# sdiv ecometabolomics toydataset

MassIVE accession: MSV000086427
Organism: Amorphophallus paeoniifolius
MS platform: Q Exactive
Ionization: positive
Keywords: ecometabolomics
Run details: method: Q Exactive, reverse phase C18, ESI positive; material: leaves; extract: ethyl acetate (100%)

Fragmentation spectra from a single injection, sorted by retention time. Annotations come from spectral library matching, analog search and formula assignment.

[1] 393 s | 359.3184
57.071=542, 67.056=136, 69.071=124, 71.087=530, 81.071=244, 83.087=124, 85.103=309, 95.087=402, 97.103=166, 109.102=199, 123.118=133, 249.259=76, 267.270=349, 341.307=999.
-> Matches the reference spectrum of MG 18:0: C21H42O4, ion [M+H]+. The spectrum gives chain length, not branching or attachment site.
Fragment ions: 341.307: C21H41O3+ loss of H2O | 267.270: C18H35O+ loss of C3H8O3 | 249.259: C18H33+ | 123.118: C9H15+ | 109.102: C8H13+ | 97.103: C7H13+ | 95.087: C7H11+ | 85.103: C6H13+ | 83.087: C6H11+ | 81.071: C6H9+ | 71.087: C5H11+ | 69.071: C5H9+ | 67.056: C5H7+ | 57.071: C4H9+

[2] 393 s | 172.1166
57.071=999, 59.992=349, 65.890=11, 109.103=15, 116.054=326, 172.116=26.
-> Ion C9H18NS+, likely [M+H]+ of C9H17NS; structure open. (p = 0.96).
Structure candidates for C9H17NS [M+H]+, most likely first: 0.14 1-isothiocyanato-2,4,4-trimethylpentane, CC(CN=C=S)CC(C)(C)C | 0.07 CC(C)CCCCCN=C=S (in silico) | 0.05 1-isothiocyanatooctane, CCCCCCCCN=C=S | 0.74 none of these
Fragment ions: 172.116: C9H18NS+ precursor | 116.054: C5H10NS+ loss of C4H8 | 59.992: CH2NS+ | 57.071: C4H9+

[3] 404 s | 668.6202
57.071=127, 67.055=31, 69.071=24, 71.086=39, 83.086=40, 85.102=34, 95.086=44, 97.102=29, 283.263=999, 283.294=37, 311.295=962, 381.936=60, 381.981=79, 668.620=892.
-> Ion formula probably C41H82NO5+.
Fragment ions: 668.620: C41H82NO5+ precursor | 311.295: C20H39O2+ | 283.263: C18H35O2+ | 95.086: C7H11+ | 83.086: C6H11+ | 57.071: C4H9+

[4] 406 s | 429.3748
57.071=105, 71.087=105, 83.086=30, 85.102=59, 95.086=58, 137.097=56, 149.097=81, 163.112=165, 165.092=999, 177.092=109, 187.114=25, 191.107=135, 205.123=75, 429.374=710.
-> Ion formula C29H49O2+; adduct and structure open. Likely class: Prenol lipids. (p = 0.99).
Fragment ions: 429.374: C29H49O2+ precursor | 205.123: C13H17O2+ | 191.107: C12H15O2+ | 177.092: C11H13O2+ | 165.092: C10H13O2+ | 163.112: C11H15O+ | 149.097: C10H13O+ | 137.097: C9H13O+ | 95.086: C7H11+ | 85.102: C6H13+ | 71.087: C5H11+ | 57.071: C4H9+

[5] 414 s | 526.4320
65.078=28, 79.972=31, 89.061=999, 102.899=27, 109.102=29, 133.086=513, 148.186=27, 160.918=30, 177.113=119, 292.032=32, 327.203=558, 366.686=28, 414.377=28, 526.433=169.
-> Ion C27H60NO8+, likely [M+NH4]+ of C27H56O8; structure open. (p = 0.97).
Structure candidates for C27H56O8 [M+NH4]+, most likely first: 0.19 CCCCCCCCCCCCCOCCOCCOCCOCCOCCOCCOCCO | 0.10 CCCCCCCCCCCC(C)OCCOCCOCCOCCOCCOCCOCCO (in silico) | 0.71 none of these
Fragment ions: 526.433: C27H60NO8+ precursor | 327.203: C14H31O8+

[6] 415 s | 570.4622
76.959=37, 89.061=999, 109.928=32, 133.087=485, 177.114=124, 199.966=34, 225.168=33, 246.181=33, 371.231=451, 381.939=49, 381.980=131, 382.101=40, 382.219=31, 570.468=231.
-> Ion C29H64NO9+, likely [M+NH4]+ of C29H60O9; structure open. (p = 0.93).
Structure candidates for C29H60O9 [M+NH4]+, most likely first: 0.26 CCCCCCCCCCCC(C)OCCOCCOCCOCCOCCOCCOCCOCCO | 0.14 CCCCCCCCCCCCCOCCOCCOCCOCCOCCOCCOCCOCCO | 0.04 CCCCCCCCCCC(CC)OCCOCCOCCOCCOCCOCCOCCOCCO (in silico) | 0.03 CCCCCCC(CCCCCC)OCCOCCOCCOCCOCCOCCOCCOCCO (in silico) | 0.53 none of these
Fragment ions: 371.231: C16H35O9+ | 177.114: C8H17O4+ | 133.087: C6H13O3+ | 89.061: C4H9O2+

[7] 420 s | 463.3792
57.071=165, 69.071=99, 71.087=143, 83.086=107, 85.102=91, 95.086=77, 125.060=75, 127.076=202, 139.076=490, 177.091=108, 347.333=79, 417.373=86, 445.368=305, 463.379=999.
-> Ion formula C29H51O4+; adduct and structure open. (p = 0.98).
Fragment ions: 463.379: C29H51O4+ precursor | 445.368: C29H49O3+ loss of H2O | 417.373: C28H49O2+ loss of CH2O2 | 347.333: C24H43O+ | 177.091: C11H13O2+ | 139.076: C8H11O2+ | 127.076: C7H11O2+ | 125.060: C7H9O2+ | 95.086: C7H11+ | 85.102: C6H13+ | 83.086: C6H11+ | 71.087: C5H11+ | 69.071: C5H9+ | 57.071: C4H9+

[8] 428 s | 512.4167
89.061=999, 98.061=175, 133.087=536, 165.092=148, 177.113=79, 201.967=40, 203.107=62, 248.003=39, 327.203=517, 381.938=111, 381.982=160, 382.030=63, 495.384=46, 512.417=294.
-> Ion C26H58NO8+, likely [M+NH4]+ of C26H54O8; structure open. Likely class: Organooxygen compounds. (p = 0.92).
Structure candidates for C26H54O8 [M+NH4]+, most likely first: 0.30 Dodecylheptaglycol, CCCCCCCCCCCCOCCOCCOCCOCCOCCOCCOCCO | 0.05 CCCCCCCCCCC(C)OCCOCCOCCOCCOCCOCCOCCO (in silico) | 0.65 none of these
Fragment ions: 512.417: C26H58NO8+ precursor | 327.203: C14H31O8+ | 203.107: C13H15O2+ | 177.113: C8H17O4+ | 165.092: C10H13O2+ | 133.087: C6H13O3+ | 89.061: C4H9O2+

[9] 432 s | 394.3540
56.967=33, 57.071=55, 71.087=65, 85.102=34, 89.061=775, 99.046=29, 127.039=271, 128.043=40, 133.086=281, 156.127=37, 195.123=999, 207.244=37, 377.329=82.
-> Ion C21H48NO5+, likely [M+NH4]+ of C21H44O5; structure open. (p = 0.95).
Structure candidates for C21H44O5 [M+NH4]+, most likely first: 0.13 2-[2-[2-(2-tridecoxyethoxy)ethoxy]ethoxy]ethanol, CCCCCCCCCCCCCOCCOCCOCCOCCO | 0.06 2-[2-[2-(2-tridecan-7-yloxyethoxy)ethoxy]ethoxy]ethanol, CCCCCCC(CCCCCC)OCCOCCOCCOCCO | 0.04 CCCCCCCCCCCC(C)OCCOCCOCCOCCO (in silico) | 0.77 none of these
Fragment ions: 377.329: C21H45O5+ loss of NH3 | 195.123: C8H19O5+ | 71.087: C5H11+ | 57.071: C4H9+

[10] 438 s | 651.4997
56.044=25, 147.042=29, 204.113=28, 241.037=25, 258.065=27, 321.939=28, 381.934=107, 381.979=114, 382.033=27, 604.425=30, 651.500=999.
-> Unknown.

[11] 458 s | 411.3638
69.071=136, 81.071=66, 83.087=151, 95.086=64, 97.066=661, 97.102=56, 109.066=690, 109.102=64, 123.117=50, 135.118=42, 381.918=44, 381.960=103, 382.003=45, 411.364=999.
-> Ion C29H47O+, likely [M+H]+ of C29H46O; structure open. (p = 0.94).
Structure candidates for C29H46O [M+H]+, most likely first: 0.21 Stigmasta-4,22-dien-3-one, CCC(C=CC(C)C1CCC2C3CCC4=CC(=O)CCC4(C)C3CCC12C)C(C)C | 0.03 C=C(CCC(C)C1CCC2C3CCC4=CC(=O)CCC4(C)C3CCC12C)C(C)CC | 0.76 none of these
Fragment ions: 411.364: C29H47O+ precursor | 135.118: C10H15+ | 123.117: C9H15+ | 109.102: C8H13+ | 109.066: C7H9O+ | 97.102: C7H13+ | 97.066: C6H9O+ | 95.086: C7H11+ | 83.087: C6H11+ | 81.071: C6H9+ | 69.071: C5H9+

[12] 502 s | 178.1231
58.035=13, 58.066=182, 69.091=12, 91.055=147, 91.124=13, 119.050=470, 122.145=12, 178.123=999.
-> Ion formula C11H16NO+; adduct and structure open. (p = 1.00).
Structure candidates for C11H16NO [M]+, most likely first: 0.34 (3-formylphenyl)methyl-trimethylazanium, C[N+](C)(C)Cc1cccc(C=O)c1 | 0.27 (2-formylphenyl)methyl-trimethylazanium, C[N+](C)(C)Cc1ccccc1C=O | 0.16 trimethyl(phenacyl)azanium, C[N+](C)(C)CC(=O)c1ccccc1 | 0.04 (4-formylphenyl)methyl-trimethylazanium, C[N+](C)(C)Cc1ccc(C=O)cc1 | 0.19 none of these
Fragment ions: 178.123: C11H16NO+ precursor | 119.050: C8H7O+ loss of C3H9N | 91.055: C7H7+ loss of C4H9NO | 58.066: C3H8N+

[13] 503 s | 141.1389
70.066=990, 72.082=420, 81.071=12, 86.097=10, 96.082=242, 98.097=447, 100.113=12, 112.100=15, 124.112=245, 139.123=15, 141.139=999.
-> Ion C8H17N2+, likely [M+H]+ of C8H16N2; structure open. (p = 0.71).
Fragment ions: 141.139: C8H17N2+ precursor | 124.112: C8H14N+ loss of NH3 | 98.097: C6H12N+ loss of C2H5N | 96.082: C6H10N+ loss of C2H7N | 72.082: C4H10N+ loss of C4H7N | 70.066: C4H8N+ loss of C4H9N
